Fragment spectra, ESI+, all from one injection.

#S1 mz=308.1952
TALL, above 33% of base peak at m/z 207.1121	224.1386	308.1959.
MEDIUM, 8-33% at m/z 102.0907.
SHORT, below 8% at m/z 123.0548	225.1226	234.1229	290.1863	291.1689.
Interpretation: Likely formula C16H25N3O3 ([M+H]+, ion C16H26N3O3+). RT 646 s.
Peaks:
- 308.1959: C16H26N3O3+ (precursor)
- 290.1863: C16H24N3O2+ (H2O lost)
- 224.1386: C11H18N3O2+ (C5H8O lost)
- 207.1121: C11H15N2O2+
- 123.0548: C6H7N2O+
- 102.0907: C5H12NO+

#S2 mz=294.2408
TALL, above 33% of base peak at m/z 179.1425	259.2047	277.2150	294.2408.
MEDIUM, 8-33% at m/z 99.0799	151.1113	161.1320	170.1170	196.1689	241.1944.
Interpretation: Composition C18H32NO2+; not identified further. RT 694 s.
Peaks:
- 294.2408: C18H32NO2+ (precursor)
- 277.2150: C18H29O2+ (NH3 lost)
- 259.2047: C18H27O+ (H2O + NH3 lost)
- 241.1944: C18H25+ (2 H2O + NH3 lost)
- 196.1689: C12H22NO+ (C6H10O lost)
- 179.1425: C12H19O+
- 170.1170: C9H16NO2+
- 161.1320: C12H17+
- 151.1113: C10H15O+
- 99.0799: C6H11O+

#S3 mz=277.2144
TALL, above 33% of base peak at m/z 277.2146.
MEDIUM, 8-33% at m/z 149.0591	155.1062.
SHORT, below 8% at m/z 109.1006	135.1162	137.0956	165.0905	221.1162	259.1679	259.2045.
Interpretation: Composition C18H29O2+; not identified further. RT 699 s.
Peaks:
- 277.2146: C18H29O2+ (precursor)
- 259.2045: C18H27O+ (H2O lost)
- 165.0905: C10H13O2+
- 155.1062: C9H15O2+
- 149.0591: C9H9O2+
- 137.0956: C9H13O+
- 135.1162: C10H15+
- 109.1006: C8H13+

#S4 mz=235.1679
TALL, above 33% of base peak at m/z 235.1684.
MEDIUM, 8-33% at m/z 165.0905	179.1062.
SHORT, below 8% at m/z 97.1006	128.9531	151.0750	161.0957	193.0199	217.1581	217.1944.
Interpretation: Composition C15H23O2+; not identified further. RT 717 s.
Peaks:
- 235.1684: C15H23O2+ (precursor)
- 217.1581: C15H21O+ (H2O lost)
- 179.1062: C11H15O2+ (C4H8 lost)
- 165.0905: C10H13O2+ (C5H10 lost)
- 161.0957: C11H13O+ (C4H10O lost)
- 151.0750: C9H11O2+ (C6H12 lost)
- 97.1006: C7H13+

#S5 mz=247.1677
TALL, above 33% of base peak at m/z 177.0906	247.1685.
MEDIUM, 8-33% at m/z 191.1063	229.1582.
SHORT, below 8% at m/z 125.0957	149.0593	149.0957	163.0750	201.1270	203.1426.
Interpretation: Composition C16H23O2+; not identified further. RT 729 s.
Peaks:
- 247.1685: C16H23O2+ (precursor)
- 229.1582: C16H21O+ (H2O lost)
- 203.1426: C14H19O+ (C2H4O lost)
- 201.1270: C14H17O+ (C2H6O lost)
- 191.1063: C12H15O2+ (C4H8 lost)
- 177.0906: C11H13O2+ (C5H10 lost)
- 163.0750: C10H11O2+ (C6H12 lost)
- 149.0957: C10H13O+ (C6H10O lost)
- 149.0593: C9H9O2+ (C7H14 lost)
- 125.0957: C8H13O+

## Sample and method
Source: Homo sapiens
Mass spectrometer: LTQ Orbitrap Velos
Sample: method: lipidomics, positive mode; time: 18 hours; treatment: mock infection; material: Calu-3 2B4 cells
Project: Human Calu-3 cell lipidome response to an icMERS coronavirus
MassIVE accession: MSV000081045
